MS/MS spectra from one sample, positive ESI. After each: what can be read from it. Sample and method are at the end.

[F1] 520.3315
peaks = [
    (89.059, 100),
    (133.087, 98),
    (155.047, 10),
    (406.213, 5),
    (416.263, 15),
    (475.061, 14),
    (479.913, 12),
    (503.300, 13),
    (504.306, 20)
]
undecaethylene glycol, OCCOCCOCCOCCOCCOCCOCCOCCOCCOCCOCCO; C22H46O12, [M+NH4]+. No standard was run. Likely class: Organooxygen compounds. RT 240 s.
Possible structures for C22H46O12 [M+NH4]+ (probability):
- undecaethylene glycol, OCCOCCOCCOCCOCCOCCOCCOCCOCCOCCOCCO 0.91
- other 0.09
Peaks:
- 89.059 C4H9O2+
- 133.087 C6H13O3+
- 416.263 C21H38NO7+

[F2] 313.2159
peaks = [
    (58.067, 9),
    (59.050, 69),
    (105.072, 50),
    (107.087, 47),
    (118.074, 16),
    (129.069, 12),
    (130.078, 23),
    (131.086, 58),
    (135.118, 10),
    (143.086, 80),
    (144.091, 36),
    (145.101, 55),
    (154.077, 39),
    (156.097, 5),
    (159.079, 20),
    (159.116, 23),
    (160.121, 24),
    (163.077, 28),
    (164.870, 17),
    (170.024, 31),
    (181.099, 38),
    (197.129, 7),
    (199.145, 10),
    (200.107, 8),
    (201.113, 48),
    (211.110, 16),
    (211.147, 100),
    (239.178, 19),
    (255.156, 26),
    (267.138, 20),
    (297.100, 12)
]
Ion formula C21H29O2+; adduct and structure open. RT 273 s.
Peaks:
- 59.050 C3H7O+
- 129.069 C10H9+
- 130.078 C10H10+•
- 131.086 C10H11+
- 143.086 C11H11+
- 145.101 C11H13+
- 154.077 C12H10+•
- 159.079 C11H11O+
- 159.116 C12H15+
- 211.147 C16H19+
- 239.178 C18H23+

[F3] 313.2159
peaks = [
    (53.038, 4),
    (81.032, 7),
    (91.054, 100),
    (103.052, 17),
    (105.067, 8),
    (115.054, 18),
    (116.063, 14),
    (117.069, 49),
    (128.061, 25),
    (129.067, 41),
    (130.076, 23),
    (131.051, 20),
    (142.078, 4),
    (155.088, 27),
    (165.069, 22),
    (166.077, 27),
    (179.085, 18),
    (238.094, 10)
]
Ion formula C21H29O2+; adduct and structure open. RT 266 s.
Peaks:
- 53.038 C4H5+
- 91.054 C7H7+
- 115.054 C9H7+
- 116.063 C9H8+•
- 117.069 C9H9+
- 128.061 C10H8+•
- 165.069 C13H9+
- 166.077 C13H10+•

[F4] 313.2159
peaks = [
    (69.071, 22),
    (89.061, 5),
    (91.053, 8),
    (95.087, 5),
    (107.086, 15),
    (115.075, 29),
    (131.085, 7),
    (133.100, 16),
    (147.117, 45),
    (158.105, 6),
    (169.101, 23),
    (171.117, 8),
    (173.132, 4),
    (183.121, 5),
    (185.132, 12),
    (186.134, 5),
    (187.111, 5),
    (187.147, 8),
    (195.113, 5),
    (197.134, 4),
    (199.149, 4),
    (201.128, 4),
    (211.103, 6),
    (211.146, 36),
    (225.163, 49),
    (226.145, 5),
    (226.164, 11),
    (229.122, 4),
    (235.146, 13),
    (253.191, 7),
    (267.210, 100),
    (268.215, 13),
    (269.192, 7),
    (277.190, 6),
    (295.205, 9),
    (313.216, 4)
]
Ion formula C21H29O2+; adduct and structure open. Likely class: Prenol lipids. RT 320 s.
Peaks:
- 69.071 C5H9+
- 91.053 C7H7+
- 107.086 C8H11+
- 115.075 C6H11O2+
- 131.085 C10H11+
- 133.100 C10H13+
- 147.117 C11H15+
- 169.101 C13H13+
- 171.117 C13H15+
- 185.132 C14H17+
- 187.111 C13H15O+
- 187.147 C14H19+
- 201.128 C14H17O+
- 225.163 C17H21+
- 229.122 C15H17O2+
- 267.210 C20H27+
- 295.205 C21H27O+
- 313.216 precursor

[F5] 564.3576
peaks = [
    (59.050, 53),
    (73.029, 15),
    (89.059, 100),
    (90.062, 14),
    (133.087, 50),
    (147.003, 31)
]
Ion formula C24H54NO13+; adduct and structure open. Likely class: Organooxygen compounds. RT 234 s.
Peaks:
- 59.050 C3H7O+
- 73.029 C3H5O2+
- 89.059 C4H9O2+

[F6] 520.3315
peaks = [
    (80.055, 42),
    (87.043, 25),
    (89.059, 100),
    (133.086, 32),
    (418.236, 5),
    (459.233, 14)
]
undecaethylene glycol, OCCOCCOCCOCCOCCOCCOCCOCCOCCOCCOCCO; C22H46O12, [M+NH4]+. No standard was run. Likely class: Organooxygen compounds. RT 290 s.
Possible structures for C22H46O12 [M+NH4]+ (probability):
- undecaethylene glycol, OCCOCCOCCOCCOCCOCCOCCOCCOCCOCCOCCO 0.90
- other 0.10
Peaks:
- 87.043 C4H7O2+
- 89.059 C4H9O2+
- 133.086 C6H13O3+

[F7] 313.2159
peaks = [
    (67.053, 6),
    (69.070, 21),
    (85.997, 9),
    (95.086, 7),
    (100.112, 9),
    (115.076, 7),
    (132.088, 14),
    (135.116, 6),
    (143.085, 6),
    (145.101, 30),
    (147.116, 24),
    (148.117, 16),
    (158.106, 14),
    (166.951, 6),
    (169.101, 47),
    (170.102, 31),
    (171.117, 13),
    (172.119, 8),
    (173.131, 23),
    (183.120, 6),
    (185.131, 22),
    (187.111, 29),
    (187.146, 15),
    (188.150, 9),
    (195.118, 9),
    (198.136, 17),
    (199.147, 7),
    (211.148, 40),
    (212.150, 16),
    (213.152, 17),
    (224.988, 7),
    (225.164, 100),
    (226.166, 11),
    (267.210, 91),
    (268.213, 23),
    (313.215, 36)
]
Ion formula C21H29O2+; adduct and structure open. RT 317 s.
Peaks:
- 67.053 C5H7+
- 69.070 C5H9+
- 95.086 C7H11+
- 115.076 C6H11O2+
- 135.116 C10H15+
- 143.085 C11H11+
- 145.101 C11H13+
- 147.116 C11H15+
- 169.101 C13H13+
- 171.117 C13H15+
- 173.131 C13H17+
- 187.111 C13H15O+
- 199.147 C15H19+
- 211.148 C16H19+
- 225.164 C17H21+
- 267.210 C20H27+
- 313.215 precursor

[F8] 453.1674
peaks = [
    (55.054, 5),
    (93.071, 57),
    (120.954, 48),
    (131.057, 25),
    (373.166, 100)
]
Not annotated. RT 281 s.

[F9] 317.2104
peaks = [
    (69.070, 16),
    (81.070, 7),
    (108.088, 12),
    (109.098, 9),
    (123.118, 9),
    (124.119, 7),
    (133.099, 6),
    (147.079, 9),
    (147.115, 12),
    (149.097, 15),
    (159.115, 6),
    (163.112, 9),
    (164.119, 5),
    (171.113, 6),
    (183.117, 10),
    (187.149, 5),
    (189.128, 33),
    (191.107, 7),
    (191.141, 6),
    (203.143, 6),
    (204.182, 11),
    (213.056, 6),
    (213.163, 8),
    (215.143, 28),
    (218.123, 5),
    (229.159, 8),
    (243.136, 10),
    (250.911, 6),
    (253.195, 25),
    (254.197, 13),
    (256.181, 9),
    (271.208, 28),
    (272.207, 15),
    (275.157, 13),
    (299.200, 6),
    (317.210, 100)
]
Ion formula C20H29O3+; adduct and structure open. RT 326 s.
Peaks:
- 69.070 C5H9+
- 81.070 C6H9+
- 123.118 C9H15+
- 149.097 C10H13O+
- 163.112 C11H15O+
- 164.119 C11H16O+•
- 183.117 C14H15+
- 189.128 C13H17O+
- 191.107 C12H15O2+
- 203.143 C14H19O+
- 213.163 C16H21+
- 215.143 C15H19O+
- 229.159 C16H21O+
- 243.136 C16H19O2+
- 253.195 C19H25+
- 256.181 C18H24O+•
- 299.200 C20H27O2+
- 317.210 precursor

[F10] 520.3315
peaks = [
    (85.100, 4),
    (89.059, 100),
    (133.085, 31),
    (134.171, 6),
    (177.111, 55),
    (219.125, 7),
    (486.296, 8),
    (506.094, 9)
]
undecaethylene glycol, OCCOCCOCCOCCOCCOCCOCCOCCOCCOCCOCCO; C22H46O12, [M+NH4]+. No standard was run. Likely class: Organooxygen compounds. RT 290 s.
Possible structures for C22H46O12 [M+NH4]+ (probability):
- undecaethylene glycol, OCCOCCOCCOCCOCCOCCOCCOCCOCCOCCOCCO 0.92
- other 0.08
Peaks:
- 89.059 C4H9O2+
- 133.085 C6H13O3+
- 177.111 C8H17O4+

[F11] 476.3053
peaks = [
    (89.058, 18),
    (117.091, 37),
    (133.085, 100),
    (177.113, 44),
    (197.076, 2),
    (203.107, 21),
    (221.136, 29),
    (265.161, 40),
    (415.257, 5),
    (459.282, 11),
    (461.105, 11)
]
Ion formula C20H46NO11+; adduct and structure open. Likely class: Organooxygen compounds. RT 261 s.
Peaks:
- 117.091 C6H13O2+
- 133.085 C6H13O3+
- 177.113 C11H15NO+•
- 203.107 C13H15O2+
- 459.282 C20H43O11+

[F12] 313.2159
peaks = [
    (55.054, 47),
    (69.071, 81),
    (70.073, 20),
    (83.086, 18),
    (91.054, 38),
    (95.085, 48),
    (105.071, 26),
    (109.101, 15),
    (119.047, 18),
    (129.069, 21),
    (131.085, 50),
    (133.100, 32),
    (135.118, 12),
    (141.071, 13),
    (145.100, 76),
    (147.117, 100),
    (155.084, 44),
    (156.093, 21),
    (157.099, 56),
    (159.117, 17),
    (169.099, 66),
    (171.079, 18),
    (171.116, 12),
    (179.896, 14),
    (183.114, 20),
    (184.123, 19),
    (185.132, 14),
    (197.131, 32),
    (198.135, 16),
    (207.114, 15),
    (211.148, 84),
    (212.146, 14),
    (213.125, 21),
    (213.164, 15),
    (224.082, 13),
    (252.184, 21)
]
Ion formula C21H29O2+; adduct and structure open. RT 323 s.
Peaks:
- 55.054 C4H7+
- 69.071 C5H9+
- 83.086 C6H11+
- 91.054 C7H7+
- 95.085 C7H11+
- 105.071 C8H9+
- 109.101 C8H13+
- 129.069 C10H9+
- 131.085 C10H11+
- 133.100 C10H13+
- 135.118 C10H15+
- 145.100 C11H13+
- 147.117 C11H15+
- 155.084 C12H11+
- 156.093 C12H12+•
- 159.117 C12H15+
- 171.116 C13H15+
- 184.123 C14H16+•
- 185.132 C14H17+
- 197.131 C15H17+
- 211.148 C16H19+
- 213.164 C16H21+

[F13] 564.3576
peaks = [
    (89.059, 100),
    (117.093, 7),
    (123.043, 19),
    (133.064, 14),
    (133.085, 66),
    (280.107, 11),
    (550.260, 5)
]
dodecaethylene glycol, OCCOCCOCCOCCOCCOCCOCCOCCOCCOCCOCCOCCO; C24H50O13, [M+NH4]+. No standard was run. Likely class: Organooxygen compounds. RT 290 s.
Possible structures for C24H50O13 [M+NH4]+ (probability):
- dodecaethylene glycol, OCCOCCOCCOCCOCCOCCOCCOCCOCCOCCOCCOCCO 0.92
- other 0.08
Peaks:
- 89.059 C4H9O2+
- 133.064 C9H9O+
- 133.085 C6H13O3+

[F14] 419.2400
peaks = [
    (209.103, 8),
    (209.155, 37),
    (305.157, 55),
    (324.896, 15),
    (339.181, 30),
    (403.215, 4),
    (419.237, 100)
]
Not annotated. RT 280 s.

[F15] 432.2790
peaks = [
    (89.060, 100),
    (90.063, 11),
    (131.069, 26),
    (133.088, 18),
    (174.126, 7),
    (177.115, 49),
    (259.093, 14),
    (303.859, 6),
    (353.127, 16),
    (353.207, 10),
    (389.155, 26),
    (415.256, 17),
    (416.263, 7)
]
Ion formula C18H42NO10+; adduct and structure open. Likely class: Organooxygen compounds. RT 263 s.
Peaks:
- 89.060 C4H9O2+
- 131.069 C6H11O3+
- 177.115 C11H15NO+•

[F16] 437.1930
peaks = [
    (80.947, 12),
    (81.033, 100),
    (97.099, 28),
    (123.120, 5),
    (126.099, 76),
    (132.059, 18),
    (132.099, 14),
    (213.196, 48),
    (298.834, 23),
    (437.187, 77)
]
No annotation. RT 279 s.

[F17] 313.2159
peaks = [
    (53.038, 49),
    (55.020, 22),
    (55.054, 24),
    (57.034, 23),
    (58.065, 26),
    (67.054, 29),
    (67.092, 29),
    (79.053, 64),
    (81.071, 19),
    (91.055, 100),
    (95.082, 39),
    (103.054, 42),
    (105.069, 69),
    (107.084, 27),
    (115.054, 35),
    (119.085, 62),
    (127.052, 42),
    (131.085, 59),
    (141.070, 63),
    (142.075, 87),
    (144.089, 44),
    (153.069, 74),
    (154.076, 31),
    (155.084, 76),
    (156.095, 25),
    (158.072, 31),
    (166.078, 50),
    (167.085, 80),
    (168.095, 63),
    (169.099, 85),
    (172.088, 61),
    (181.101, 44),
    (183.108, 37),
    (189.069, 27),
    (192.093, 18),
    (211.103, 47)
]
Ion formula C21H29O2+; adduct and structure open. RT 322 s.
Peaks:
- 53.038 C4H5+
- 55.054 C4H7+
- 57.034 C3H5O+
- 67.054 C5H7+
- 81.071 C6H9+
- 91.055 C7H7+
- 103.054 C8H7+
- 105.069 C8H9+
- 115.054 C9H7+
- 119.085 C9H11+
- 131.085 C10H11+
- 141.070 C11H9+
- 153.069 C12H9+
- 154.076 C12H10+•
- 155.084 C12H11+
- 158.072 C11H10O+•
- 166.078 C13H10+•
- 167.085 C13H11+
- 172.088 C12H12O+•
- 181.101 C14H13+

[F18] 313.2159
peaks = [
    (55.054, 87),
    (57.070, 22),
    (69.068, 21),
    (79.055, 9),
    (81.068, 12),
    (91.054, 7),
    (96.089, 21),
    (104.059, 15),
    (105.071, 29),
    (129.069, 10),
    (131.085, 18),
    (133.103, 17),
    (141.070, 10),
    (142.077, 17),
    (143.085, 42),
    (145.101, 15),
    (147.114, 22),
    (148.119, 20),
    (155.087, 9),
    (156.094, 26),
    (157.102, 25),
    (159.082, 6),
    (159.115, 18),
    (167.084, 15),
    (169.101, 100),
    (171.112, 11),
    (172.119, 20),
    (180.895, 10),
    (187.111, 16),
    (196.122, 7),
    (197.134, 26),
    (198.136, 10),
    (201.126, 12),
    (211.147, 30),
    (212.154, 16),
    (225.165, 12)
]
Ion formula C21H29O2+; adduct and structure open. RT 317 s.
Peaks:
- 55.054 C4H7+
- 57.070 C4H9+
- 91.054 C7H7+
- 129.069 C10H9+
- 131.085 C10H11+
- 141.070 C11H9+
- 142.077 C11H10+•
- 143.085 C11H11+
- 145.101 C11H13+
- 156.094 C12H12+•
- 157.102 C12H13+
- 169.101 C13H13+
- 187.111 C13H15O+
- 201.126 C14H17O+
- 211.147 C16H19+
- 225.165 C17H21+

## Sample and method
Acquired on: 6545 Q-TOF LC/MS
Sample: run type: blank; method: methanol blank
Study: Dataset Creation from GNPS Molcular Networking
